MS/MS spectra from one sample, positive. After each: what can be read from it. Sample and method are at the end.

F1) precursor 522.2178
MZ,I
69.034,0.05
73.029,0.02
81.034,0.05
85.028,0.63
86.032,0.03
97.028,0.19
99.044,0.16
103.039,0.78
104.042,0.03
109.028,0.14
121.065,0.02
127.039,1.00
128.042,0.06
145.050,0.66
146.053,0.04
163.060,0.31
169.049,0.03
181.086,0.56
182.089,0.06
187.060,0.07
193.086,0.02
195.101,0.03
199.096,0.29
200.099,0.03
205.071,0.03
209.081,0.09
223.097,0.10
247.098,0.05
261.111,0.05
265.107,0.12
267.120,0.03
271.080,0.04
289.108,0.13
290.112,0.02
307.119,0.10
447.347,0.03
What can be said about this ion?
Ion C22H36NO13+, likely [M+NH4]+ of C22H32O13; structure open. RT 1.7 min.
Peak assignments: 69.034 C4H5O+; 81.034 C5H5O+; 85.028 C4H5O2+; 97.028 C5H5O2+; 99.044 C5H7O2+; 103.039 C4H7O3+; 109.028 C6H5O2+; 127.039 C6H7O3+; 145.050 C6H9O4+; 163.060 C6H11O5+; 181.086 C10H13O3+; 187.060 C8H11O5+; 199.096 C10H15O4+; 209.081 C11H13O4+; 223.097 C12H15O4+; 261.111 C15H17O4+; 265.107 C14H17O5+

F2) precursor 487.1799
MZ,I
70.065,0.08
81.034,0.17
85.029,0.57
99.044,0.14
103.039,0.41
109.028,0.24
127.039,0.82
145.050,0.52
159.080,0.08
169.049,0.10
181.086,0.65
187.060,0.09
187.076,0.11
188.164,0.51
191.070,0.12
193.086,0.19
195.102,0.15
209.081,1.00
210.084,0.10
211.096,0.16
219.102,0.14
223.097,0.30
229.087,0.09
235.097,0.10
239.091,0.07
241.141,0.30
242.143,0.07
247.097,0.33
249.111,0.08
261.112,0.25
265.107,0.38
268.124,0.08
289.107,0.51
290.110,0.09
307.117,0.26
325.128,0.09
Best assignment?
Composition C22H31O12+; not identified further. RT 1.8 min.
Peak assignments: 81.034 C5H5O+; 85.029 C4H5O2+; 99.044 C5H7O2+; 103.039 C4H7O3+; 109.028 C6H5O2+; 127.039 C6H7O3+; 145.050 C6H9O4+; 159.080 C11H11O+; 169.049 C8H9O4+; 181.086 C10H13O3+; 187.060 C8H11O5+; 187.076 C12H11O2+; 191.070 C11H11O3+; 193.086 C11H13O3+; 195.102 C11H15O3+; 209.081 C11H13O4+; 211.096 C11H15O4+; 219.102 C13H15O3+; 223.097 C12H15O4+; 229.087 C14H13O3+; 235.097 C13H15O4+; 239.091 C12H15O5+; 247.097 C14H15O4+; 249.111 C14H17O4+; 261.112 C15H17O4+; 265.107 C14H17O5+; 289.107 C16H17O5+ (loss of C6H14O7); 307.117 C16H19O6+ (loss of C6H12O6); 325.128 C16H21O7+ (loss of C6H10O5)

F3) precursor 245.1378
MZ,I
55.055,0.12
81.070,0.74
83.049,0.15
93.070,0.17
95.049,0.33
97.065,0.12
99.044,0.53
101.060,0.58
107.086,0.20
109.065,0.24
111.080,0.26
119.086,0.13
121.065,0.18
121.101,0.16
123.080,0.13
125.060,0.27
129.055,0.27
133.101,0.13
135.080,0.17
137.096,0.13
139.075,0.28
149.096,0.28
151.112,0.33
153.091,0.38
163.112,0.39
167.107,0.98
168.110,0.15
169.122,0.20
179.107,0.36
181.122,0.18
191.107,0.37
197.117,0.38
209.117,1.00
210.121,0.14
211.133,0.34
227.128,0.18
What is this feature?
Composition C12H21O5+; not identified further. RT 1.8 min.
Peak assignments: 55.055 C4H7+ (loss of C8H14O5); 81.070 C6H9+ (loss of C6H12O5); 83.049 C5H7O+ (loss of C7H14O4); 93.070 C7H9+ (loss of C5H12O5); 95.049 C6H7O+ (loss of C6H14O4); 97.065 C6H9O+ (loss of C6H12O4); 99.044 C5H7O2+ (loss of C7H14O3); 101.060 C5H9O2+ (loss of C7H12O3); 107.086 C8H11+ (loss of C4H10O5); 109.065 C7H9O+ (loss of C5H12O4); 111.080 C7H11O+ (loss of C5H10O4); 119.086 C9H11+ (loss of C3H10O5); 121.065 C8H9O+ (loss of C4H12O4); 125.060 C7H9O2+ (loss of C5H12O3); 129.055 C6H9O3+ (loss of C6H12O2); 137.096 C9H13O+ (loss of C3H8O4); 139.075 C8H11O2+ (loss of C4H10O3); 149.096 C10H13O+ (loss of C2H8O4); 151.112 C10H15O+ (loss of C2H6O4); 153.091 C9H13O2+ (loss of C3H8O3); 163.112 C11H15O+ (loss of CH6O4); 167.107 C10H15O2+ (loss of C2H6O3); 169.122 C10H17O2+ (loss of C2H4O3); 179.107 C11H15O2+ (loss of CH6O3); 181.122 C11H17O2+ (loss of CH2O2 + H2O); 191.107 C12H15O2+ (loss of 3 H2O); 197.117 C11H17O3+ (loss of CH4O2); 209.117 C12H17O3+ (loss of 2 H2O); 227.128 C12H19O4+ (loss of H2O)

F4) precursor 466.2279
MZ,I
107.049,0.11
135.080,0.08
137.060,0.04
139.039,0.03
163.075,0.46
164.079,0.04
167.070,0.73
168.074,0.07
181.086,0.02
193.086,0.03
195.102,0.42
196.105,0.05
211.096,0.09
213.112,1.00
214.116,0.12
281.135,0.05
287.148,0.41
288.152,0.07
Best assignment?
Ion C20H36NO11+, likely [M+NH4]+ of C20H32O11; structure open. RT 1.8 min.
Peak assignments: 107.049 C7H7O+; 163.075 C10H11O2+; 167.070 C9H11O3+; 195.102 C11H15O3+; 211.096 C11H15O4+; 213.112 C11H17O4+; 287.148 C14H23O6+ (loss of C6H13NO5)
Structure candidates for C20H32O11 [M+NH4]+, most likely first: COc1cc(CCCO)cc(OC)c1OC(CO)COC1OC(CO)C(O)C(O)C1O (in silico) 0.14; COc1cc(OC(CO)COC2OC(CO)C(O)C(O)C2O)c(OC)cc1CCCO 0.06; none of these 0.80

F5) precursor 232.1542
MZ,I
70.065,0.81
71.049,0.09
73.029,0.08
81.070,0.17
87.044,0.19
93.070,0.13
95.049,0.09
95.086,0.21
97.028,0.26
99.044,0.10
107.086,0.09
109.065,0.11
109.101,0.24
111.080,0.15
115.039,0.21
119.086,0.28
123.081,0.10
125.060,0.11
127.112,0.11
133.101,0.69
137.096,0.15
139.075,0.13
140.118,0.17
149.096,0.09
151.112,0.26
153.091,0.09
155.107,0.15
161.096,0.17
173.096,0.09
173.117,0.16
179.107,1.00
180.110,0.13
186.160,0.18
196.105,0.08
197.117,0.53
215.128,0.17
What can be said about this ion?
Composition C11H22NO4+; not identified further. RT 1.8 min.
Peak assignments: 71.049 C4H7O+ (loss of C7H15NO3); 73.029 C3H5O2+ (loss of C8H17NO2); 81.070 C6H9+ (loss of C5H13NO4); 87.044 C4H7O2+ (loss of C7H15NO2); 93.070 C7H9+ (loss of C4H13NO4); 95.049 C6H7O+ (loss of C5H15NO3); 95.086 C7H11+ (loss of C4H11NO4); 97.028 C5H5O2+ (loss of C6H17NO2); 99.044 C5H7O2+ (loss of C6H15NO2); 107.086 C8H11+ (loss of C3H11NO4); 109.065 C7H9O+ (loss of C4H13NO3); 109.101 C8H13+ (loss of C3H9NO4); 111.080 C7H11O+ (loss of C4H11NO3); 115.039 C5H7O3+ (loss of C6H15NO); 119.086 C9H11+ (loss of C2H11NO4); 125.060 C7H9O2+ (loss of C4H13NO2); 127.112 C8H15O+ (loss of C3H7NO3); 137.096 C9H13O+ (loss of C2H9NO3); 139.075 C8H11O2+ (loss of C3H11NO2); 149.096 C10H13O+ (loss of CH9NO3); 151.112 C10H15O+ (loss of CH7NO3); 153.091 C9H13O2+ (loss of C2H9NO2); 155.107 C9H15O2+ (loss of C2H7NO2); 161.096 C11H13O+ (loss of H9NO3); 173.117 C9H17O3+ (loss of C2H5NO); 179.107 C11H15O2+ (loss of 2 H2O + NH3); 197.117 C11H17O3+ (loss of H2O + NH3); 215.128 C11H19O4+ (loss of NH3)

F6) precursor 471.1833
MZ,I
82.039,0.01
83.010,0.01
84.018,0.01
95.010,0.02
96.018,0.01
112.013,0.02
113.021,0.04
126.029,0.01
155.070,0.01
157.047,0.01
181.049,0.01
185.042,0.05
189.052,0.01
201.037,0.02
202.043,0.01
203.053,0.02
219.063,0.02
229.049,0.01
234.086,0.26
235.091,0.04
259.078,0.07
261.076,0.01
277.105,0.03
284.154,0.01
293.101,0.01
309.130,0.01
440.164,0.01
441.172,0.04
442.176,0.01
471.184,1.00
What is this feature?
Ion C20H32NaO11+, likely [M+Na]+ of C20H32O11; structure open. Likely class: Benzene and substituted derivatives. RT 1.8 min.
Peak assignments: 83.010 C2H4NaO2+; 95.010 C3H4NaO2+; 113.021 C3H6NaO3+; 185.042 C6H10NaO5+; 201.037 C6H10NaO6+; 203.053 C6H12NaO6+; 219.063 C10H12NaO4+; 234.086 C11H15NaO4+•; 259.078 C9H16NaO7+; 277.105 C13H18NaO5+ (loss of C7H14O6); 293.101 C13H18NaO6+ (loss of C7H14O5); 441.172 C19H30NaO10+ (loss of CH2O); 471.184 C20H32NaO11+ (precursor)
Structure candidates for C20H32O11 [M+Na]+, most likely first: COc1cc(CCCO)cc(OC)c1OC(CO)COC1OC(CO)C(O)C(O)C1O (in silico) 0.19; COc1cc(OC(CO)COC2OC(CO)C(O)C(O)C2O)c(OC)cc1CCCO 0.13; none of these 0.68

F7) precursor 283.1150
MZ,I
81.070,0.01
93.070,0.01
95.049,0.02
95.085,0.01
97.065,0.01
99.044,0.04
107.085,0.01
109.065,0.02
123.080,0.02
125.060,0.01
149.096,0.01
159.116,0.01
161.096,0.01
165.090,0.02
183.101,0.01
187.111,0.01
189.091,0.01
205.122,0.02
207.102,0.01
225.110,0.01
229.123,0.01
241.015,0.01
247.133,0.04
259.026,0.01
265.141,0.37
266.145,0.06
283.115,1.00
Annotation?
Not annotated. RT 1.8 min.

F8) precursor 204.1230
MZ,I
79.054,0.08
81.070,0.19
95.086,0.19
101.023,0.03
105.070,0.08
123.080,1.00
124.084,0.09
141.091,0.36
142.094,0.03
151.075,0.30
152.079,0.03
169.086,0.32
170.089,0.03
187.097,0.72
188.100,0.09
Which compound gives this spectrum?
Composition C9H18NO4+; not identified further. RT 1.8 min.
Peak assignments: 79.054 C6H7+ (loss of C3H11NO4); 81.070 C6H9+ (loss of C3H9NO4); 95.086 C7H11+ (loss of C2H7NO4); 105.070 C8H9+ (loss of CH9NO4); 141.091 C8H13O2+ (loss of CH5NO2); 151.075 C9H11O2+ (loss of 2 H2O + NH3); 169.086 C9H13O3+ (loss of H2O + NH3); 187.097 C9H15O4+ (loss of NH3)

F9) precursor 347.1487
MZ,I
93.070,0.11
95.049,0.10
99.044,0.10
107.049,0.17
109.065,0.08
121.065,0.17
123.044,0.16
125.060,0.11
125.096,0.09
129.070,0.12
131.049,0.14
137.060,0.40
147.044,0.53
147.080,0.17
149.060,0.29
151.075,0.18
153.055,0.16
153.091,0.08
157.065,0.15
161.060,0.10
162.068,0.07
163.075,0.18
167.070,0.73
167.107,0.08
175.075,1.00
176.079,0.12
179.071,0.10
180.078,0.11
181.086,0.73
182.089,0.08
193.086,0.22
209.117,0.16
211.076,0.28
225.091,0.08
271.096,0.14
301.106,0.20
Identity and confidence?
Composition C19H23O6+; not identified further. RT 1.8 min.
Peak assignments: 93.070 C7H9+; 95.049 C6H7O+; 99.044 C5H7O2+; 107.049 C7H7O+; 109.065 C7H9O+; 121.065 C8H9O+; 123.044 C7H7O2+; 125.060 C7H9O2+; 129.070 C10H9+; 131.049 C9H7O+; 137.060 C8H9O2+; 147.044 C9H7O2+; 147.080 C10H11O+; 149.060 C9H9O2+ (loss of C10H14O4); 151.075 C9H11O2+ (loss of C10H12O4); 153.055 C8H9O3+ (loss of C11H14O3); 153.091 C9H13O2+ (loss of C10H10O4); 157.065 C11H9O+ (loss of C8H14O5); 161.060 C10H9O2+ (loss of C9H14O4); 163.075 C10H11O2+ (loss of C9H12O4); 167.070 C9H11O3+ (loss of C10H12O3); 167.107 C10H15O2+ (loss of C9H8O4); 175.075 C11H11O2+ (loss of C8H12O4); 179.071 C10H11O3+ (loss of C9H12O3); 180.078 C10H12O3+•; 181.086 C10H13O3+ (loss of C9H10O3); 193.086 C11H13O3+ (loss of C8H10O3); 209.117 C12H17O3+ (loss of C7H6O3); 211.076 C14H11O2+ (loss of C5H12O4); 225.091 C15H13O2+ (loss of C4H10O4); 271.096 C16H15O4+ (loss of C3H8O2); 301.106 C17H17O5+ (loss of C2H6O)

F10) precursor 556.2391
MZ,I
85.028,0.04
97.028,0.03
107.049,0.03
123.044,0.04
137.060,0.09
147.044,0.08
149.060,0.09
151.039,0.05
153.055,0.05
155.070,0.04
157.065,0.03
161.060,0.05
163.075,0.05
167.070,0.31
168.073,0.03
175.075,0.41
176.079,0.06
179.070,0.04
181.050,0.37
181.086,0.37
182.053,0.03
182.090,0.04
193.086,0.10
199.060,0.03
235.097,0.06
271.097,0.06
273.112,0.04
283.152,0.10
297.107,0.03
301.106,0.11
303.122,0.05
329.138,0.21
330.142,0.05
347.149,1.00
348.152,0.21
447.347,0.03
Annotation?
Ion C26H38NO12+, likely [M+NH4]+ of C26H34O12; structure open. Likely class: 2-arylbenzofuran flavonoids. RT 1.8 min.
Peak assignments: 85.028 C4H5O2+; 123.044 C7H7O2+; 137.060 C8H9O2+; 147.044 C9H7O2+; 149.060 C9H9O2+; 151.039 C8H7O3+; 153.055 C8H9O3+; 155.070 C8H11O3+; 161.060 C10H9O2+; 163.075 C10H11O2+; 167.070 C9H11O3+; 175.075 C11H11O2+; 181.050 C9H9O4+; 181.086 C10H13O3+; 193.086 C11H13O3+; 235.097 C13H15O4+; 271.097 C16H15O4+; 301.106 C17H17O5+; 303.122 C17H19O5+; 329.138 C19H21O5+; 347.149 C19H23O6+

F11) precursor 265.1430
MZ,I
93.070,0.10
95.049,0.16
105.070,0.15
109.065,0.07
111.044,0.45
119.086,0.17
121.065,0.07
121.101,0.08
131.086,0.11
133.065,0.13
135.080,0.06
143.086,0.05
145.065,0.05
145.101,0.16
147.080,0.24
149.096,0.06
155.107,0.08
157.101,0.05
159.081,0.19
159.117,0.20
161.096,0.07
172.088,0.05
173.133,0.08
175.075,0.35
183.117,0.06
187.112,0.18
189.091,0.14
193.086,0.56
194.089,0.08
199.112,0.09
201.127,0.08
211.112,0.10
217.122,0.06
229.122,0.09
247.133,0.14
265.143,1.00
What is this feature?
Composition C15H21O4+; not identified further. RT 1.8 min.
Peak assignments: 93.070 C7H9+ (loss of C8H12O4); 95.049 C6H7O+ (loss of C9H14O3); 105.070 C8H9+ (loss of C7H12O4); 109.065 C7H9O+ (loss of C8H12O3); 111.044 C6H7O2+ (loss of C9H14O2); 119.086 C9H11+ (loss of C6H10O4); 121.065 C8H9O+ (loss of C7H12O3); 131.086 C10H11+ (loss of C5H10O4); 133.065 C9H9O+ (loss of C6H12O3); 143.086 C11H11+ (loss of C4H10O4); 145.065 C10H9O+ (loss of C5H12O3); 145.101 C11H13+ (loss of C4H8O4); 147.080 C10H11O+ (loss of C5H10O3); 149.096 C10H13O+ (loss of C5H8O3); 155.107 C9H15O2+ (loss of C6H6O2); 157.101 C12H13+ (loss of C3H8O4); 159.081 C11H11O+ (loss of C4H10O3); 159.117 C12H15+ (loss of C3H6O4); 161.096 C11H13O+ (loss of C4H8O3); 173.133 C13H17+ (loss of C2H4O4); 175.075 C11H11O2+ (loss of C4H10O2); 183.117 C14H15+ (loss of CH6O4); 187.112 C13H15O+ (loss of C2H6O3); 189.091 C12H13O2+ (loss of C3H8O2); 193.086 C11H13O3+ (loss of C4H8O); 199.112 C14H15O+ (loss of CH6O3); 201.127 C14H17O+ (loss of CH2O2 + H2O); 211.112 C15H15O+ (loss of 3 H2O); 217.122 C14H17O2+ (loss of CH4O2); 229.122 C15H17O2+ (loss of 2 H2O); 247.133 C15H19O3+ (loss of H2O); 265.143 C15H21O4+ (precursor)

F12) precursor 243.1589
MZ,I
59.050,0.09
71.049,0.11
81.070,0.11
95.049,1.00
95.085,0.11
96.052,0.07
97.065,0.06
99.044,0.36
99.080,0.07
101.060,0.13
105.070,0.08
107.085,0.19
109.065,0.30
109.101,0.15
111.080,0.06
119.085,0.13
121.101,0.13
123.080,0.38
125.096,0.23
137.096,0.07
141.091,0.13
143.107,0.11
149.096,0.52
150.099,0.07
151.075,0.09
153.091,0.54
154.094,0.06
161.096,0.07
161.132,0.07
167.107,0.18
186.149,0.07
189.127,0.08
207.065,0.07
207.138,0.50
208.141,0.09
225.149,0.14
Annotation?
Ion C13H23O4+, likely [M+H]+ of C13H22O4; structure open. RT 1.8 min.
Peak assignments: 59.050 C3H7O+ (loss of C10H16O3); 71.049 C4H7O+ (loss of C9H16O3); 81.070 C6H9+ (loss of C7H14O4); 95.049 C6H7O+ (loss of C7H16O3); 95.085 C7H11+ (loss of C6H12O4); 97.065 C6H9O+ (loss of C7H14O3); 99.044 C5H7O2+ (loss of C8H16O2); 99.080 C6H11O+ (loss of C7H12O3); 101.060 C5H9O2+ (loss of C8H14O2); 105.070 C8H9+ (loss of C5H14O4); 107.085 C8H11+ (loss of C5H12O4); 109.065 C7H9O+ (loss of C6H14O3); 109.101 C8H13+ (loss of C5H10O4); 111.080 C7H11O+ (loss of C6H12O3); 119.085 C9H11+ (loss of C4H12O4); 137.096 C9H13O+ (loss of C4H10O3); 141.091 C8H13O2+ (loss of C5H10O2); 143.107 C8H15O2+ (loss of C5H8O2); 149.096 C10H13O+ (loss of C3H10O3); 153.091 C9H13O2+ (loss of C4H10O2); 161.096 C11H13O+ (loss of C2H10O3); 161.132 C12H17+ (loss of CH6O4); 167.107 C10H15O2+ (loss of C3H8O2); 189.127 C13H17O+ (loss of 3 H2O); 207.138 C13H19O2+ (loss of 2 H2O); 225.149 C13H21O3+ (loss of H2O)

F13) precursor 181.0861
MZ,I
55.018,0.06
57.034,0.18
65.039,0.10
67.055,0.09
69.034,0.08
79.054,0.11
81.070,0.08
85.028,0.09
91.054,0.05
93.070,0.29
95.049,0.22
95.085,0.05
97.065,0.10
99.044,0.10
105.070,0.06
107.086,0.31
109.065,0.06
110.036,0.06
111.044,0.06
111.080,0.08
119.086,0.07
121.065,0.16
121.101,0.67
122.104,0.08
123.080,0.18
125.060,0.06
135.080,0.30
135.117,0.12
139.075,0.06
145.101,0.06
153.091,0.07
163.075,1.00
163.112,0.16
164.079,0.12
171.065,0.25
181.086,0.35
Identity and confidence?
Composition C10H13O3+; not identified further. RT 1.8 min.
Peak assignments: 55.018 C3H3O+ (loss of C7H10O2); 57.034 C3H5O+ (loss of C7H8O2); 65.039 C5H5+ (loss of C5H8O3); 67.055 C5H7+ (loss of C5H6O3); 69.034 C4H5O+ (loss of C6H8O2); 79.054 C6H7+ (loss of C4H6O3); 81.070 C6H9+ (loss of C4H4O3); 85.028 C4H5O2+ (loss of C6H8O); 91.054 C7H7+ (loss of C3H6O3); 93.070 C7H9+ (loss of C3H4O3); 95.049 C6H7O+ (loss of C4H6O2); 95.085 C7H11+ (loss of C3H2O3); 97.065 C6H9O+ (loss of C4H4O2); 99.044 C5H7O2+ (loss of C5H6O); 105.070 C8H9+ (loss of C2H4O3); 107.086 C8H11+ (loss of C2H2O3); 109.065 C7H9O+ (loss of C3H4O2); 111.044 C6H7O2+ (loss of C4H6O); 111.080 C7H11O+ (loss of C3H2O2); 119.086 C9H11+ (loss of CH2O3); 121.065 C8H9O+ (loss of C2H4O2); 125.060 C7H9O2+ (loss of C3H4O); 139.075 C8H11O2+ (loss of C2H2O); 153.091 C9H13O2+ (loss of CO); 163.075 C10H11O2+ (loss of H2O); 181.086 C10H13O3+ (precursor)

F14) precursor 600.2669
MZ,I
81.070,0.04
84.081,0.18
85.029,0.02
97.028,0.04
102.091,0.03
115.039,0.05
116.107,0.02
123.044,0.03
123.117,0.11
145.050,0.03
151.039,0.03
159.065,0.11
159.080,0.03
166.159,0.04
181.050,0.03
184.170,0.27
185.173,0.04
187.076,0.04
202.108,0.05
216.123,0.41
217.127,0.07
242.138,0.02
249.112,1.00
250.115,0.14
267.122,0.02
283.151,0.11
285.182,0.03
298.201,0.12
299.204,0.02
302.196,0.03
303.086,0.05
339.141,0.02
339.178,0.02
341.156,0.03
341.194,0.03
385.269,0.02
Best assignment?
Composition C28H42NO13+; not identified further. RT 1.8 min.
Peak assignments: 115.039 C5H7O3+; 123.117 C9H15+; 159.065 C7H11O4+; 166.159 C11H20N+; 184.170 C11H22NO+; 202.108 C9H16NO4+; 216.123 C10H18NO4+; 249.112 C14H17O4+; 298.201 C16H28NO4+; 303.086 C16H15O6+

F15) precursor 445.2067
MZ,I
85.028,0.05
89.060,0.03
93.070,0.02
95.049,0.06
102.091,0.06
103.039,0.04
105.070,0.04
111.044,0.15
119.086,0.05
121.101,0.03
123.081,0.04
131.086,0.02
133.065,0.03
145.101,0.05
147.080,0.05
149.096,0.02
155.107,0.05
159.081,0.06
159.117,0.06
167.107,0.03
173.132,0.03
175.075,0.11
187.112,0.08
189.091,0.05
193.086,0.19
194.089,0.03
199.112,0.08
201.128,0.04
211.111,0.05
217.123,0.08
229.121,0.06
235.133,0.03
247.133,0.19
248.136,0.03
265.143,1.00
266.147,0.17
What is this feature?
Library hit: CC(C=CC1(O)C2(C)COC1(C)CC(OC1OC(CO)C(O)C(O)C1O)C2)=CC(=O)O; C21H32O10; [M+H]+. No standard was run, so an isomer is possible. (Prenol lipids). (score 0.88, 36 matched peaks). RT 1.8 min.
Peak assignments: 85.028 C4H5O2+; 93.070 C7H9+; 95.049 C6H7O+; 105.070 C8H9+; 111.044 C6H7O2+; 119.086 C9H11+; 131.086 C10H11+; 133.065 C9H9O+; 145.101 C11H13+; 147.080 C10H11O+; 149.096 C10H13O+; 159.081 C11H11O+; 159.117 C12H15+; 173.132 C13H17+; 175.075 C11H11O2+; 187.112 C13H15O+; 189.091 C12H13O2+; 193.086 C11H13O3+; 199.112 C14H15O+; 201.128 C14H17O+; 211.111 C15H15O+; 217.123 C14H17O2+; 229.121 C15H17O2+; 247.133 C15H19O3+ (loss of C6H14O7); 265.143 C15H21O4+ (loss of C6H12O6)

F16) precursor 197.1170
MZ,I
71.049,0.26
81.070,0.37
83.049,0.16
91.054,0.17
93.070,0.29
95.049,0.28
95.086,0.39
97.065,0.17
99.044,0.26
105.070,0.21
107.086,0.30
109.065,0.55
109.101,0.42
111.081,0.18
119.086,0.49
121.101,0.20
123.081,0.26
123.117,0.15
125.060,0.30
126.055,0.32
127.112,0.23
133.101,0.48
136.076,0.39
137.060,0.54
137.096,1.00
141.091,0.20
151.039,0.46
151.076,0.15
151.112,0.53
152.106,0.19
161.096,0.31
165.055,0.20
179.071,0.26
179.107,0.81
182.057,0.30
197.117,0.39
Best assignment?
Composition C11H17O3+; not identified further. RT 1.8 min.
Peak assignments: 71.049 C4H7O+ (loss of C7H10O2); 81.070 C6H9+ (loss of C5H8O3); 83.049 C5H7O+ (loss of C6H10O2); 91.054 C7H7+ (loss of C4H10O3); 93.070 C7H9+ (loss of C4H8O3); 95.049 C6H7O+ (loss of C5H10O2); 95.086 C7H11+ (loss of C4H6O3); 97.065 C6H9O+ (loss of C5H8O2); 99.044 C5H7O2+ (loss of C6H10O); 105.070 C8H9+ (loss of C3H8O3); 107.086 C8H11+ (loss of C3H6O3); 109.065 C7H9O+ (loss of C4H8O2); 109.101 C8H13+ (loss of C3H4O3); 111.081 C7H11O+ (loss of C4H6O2); 119.086 C9H11+ (loss of C2H6O3); 123.117 C9H15+ (loss of C2H2O3); 125.060 C7H9O2+ (loss of C4H8O); 127.112 C8H15O+ (loss of C3H2O2); 137.060 C8H9O2+ (loss of C3H8O); 137.096 C9H13O+ (loss of C2H4O2); 141.091 C8H13O2+ (loss of C3H4O); 151.076 C9H11O2+ (loss of C2H6O); 151.112 C10H15O+ (loss of CH2O2); 161.096 C11H13O+ (loss of 2 H2O); 179.107 C11H15O2+ (loss of H2O); 197.117 C11H17O3+ (precursor)

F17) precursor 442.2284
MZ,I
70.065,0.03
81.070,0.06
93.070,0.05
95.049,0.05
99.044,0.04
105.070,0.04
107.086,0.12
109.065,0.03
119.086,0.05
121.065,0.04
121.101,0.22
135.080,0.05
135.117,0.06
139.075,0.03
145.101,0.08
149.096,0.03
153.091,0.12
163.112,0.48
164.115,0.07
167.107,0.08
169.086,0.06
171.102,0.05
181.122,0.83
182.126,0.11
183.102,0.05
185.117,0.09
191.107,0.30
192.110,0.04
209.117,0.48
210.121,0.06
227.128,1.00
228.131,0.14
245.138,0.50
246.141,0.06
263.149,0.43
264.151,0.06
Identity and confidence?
Ion C18H36NO11+, likely [M+NH4]+ of C18H32O11; structure open. RT 1.8 min.
Peak assignments: 81.070 C6H9+; 93.070 C7H9+; 95.049 C6H7O+; 99.044 C5H7O2+; 105.070 C8H9+; 107.086 C8H11+; 119.086 C9H11+; 135.117 C10H15+; 145.101 C11H13+; 153.091 C9H13O2+; 163.112 C11H15O+; 167.107 C10H15O2+; 169.086 C9H13O3+; 171.102 C9H15O3+; 181.122 C11H17O2+; 183.102 C10H15O3+; 185.117 C10H17O3+; 191.107 C12H15O2+; 209.117 C12H17O3+; 227.128 C12H19O4+; 245.138 C12H21O5+ (loss of C6H15NO6); 263.149 C12H23O6+ (loss of C6H13NO5)

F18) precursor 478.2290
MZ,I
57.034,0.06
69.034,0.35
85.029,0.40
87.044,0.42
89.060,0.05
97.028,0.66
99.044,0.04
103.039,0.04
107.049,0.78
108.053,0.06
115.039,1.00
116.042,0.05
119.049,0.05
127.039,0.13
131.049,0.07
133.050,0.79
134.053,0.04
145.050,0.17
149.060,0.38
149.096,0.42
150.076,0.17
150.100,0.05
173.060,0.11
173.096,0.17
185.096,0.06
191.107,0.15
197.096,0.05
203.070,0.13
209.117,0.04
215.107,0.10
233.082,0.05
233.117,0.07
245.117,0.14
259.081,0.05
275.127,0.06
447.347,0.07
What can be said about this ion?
C21H32O11, [M+NH4]+, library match (level 2). SMILES O1CC(O)(CO)C(O)C1OCC1OC(OC(C)CCc2ccc(O)cc2)C(O)C(O)C1O Stereochemistry is not determined. Class: Lipids and lipid-like molecules / Fatty Acyls. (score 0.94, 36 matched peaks). RT 1.9 min.
Peak assignments: 57.034 C3H5O+; 69.034 C4H5O+; 85.029 C4H5O2+; 87.044 C4H7O2+; 97.028 C5H5O2+; 99.044 C5H7O2+; 103.039 C4H7O3+; 107.049 C7H7O+; 115.039 C5H7O3+; 119.049 C8H7O+; 127.039 C6H7O3+; 131.049 C9H7O+; 133.050 C5H9O4+; 145.050 C6H9O4+; 149.060 C9H9O2+; 149.096 C10H13O+; 150.076 C5H12NO4+; 173.060 C11H9O2+; 173.096 C12H13O+; 185.096 C13H13O+; 191.107 C12H15O2+; 197.096 C14H13O+; 203.070 C12H11O3+; 215.107 C14H15O2+; 233.082 C13H13O4+; 233.117 C14H17O3+; 245.117 C15H17O3+

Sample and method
Source: Homo sapiens
Acquired on: Q Exactive
Study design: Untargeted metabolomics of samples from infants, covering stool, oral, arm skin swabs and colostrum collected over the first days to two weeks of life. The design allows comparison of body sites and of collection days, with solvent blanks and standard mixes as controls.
Run details: extract: ethanol-water (9:1); method: C18 reverse phase, positive ESI, Q Exactive; material: oral cavity swab; time: day 2
Keywords: SEED, untargeted metabolomics, fecal
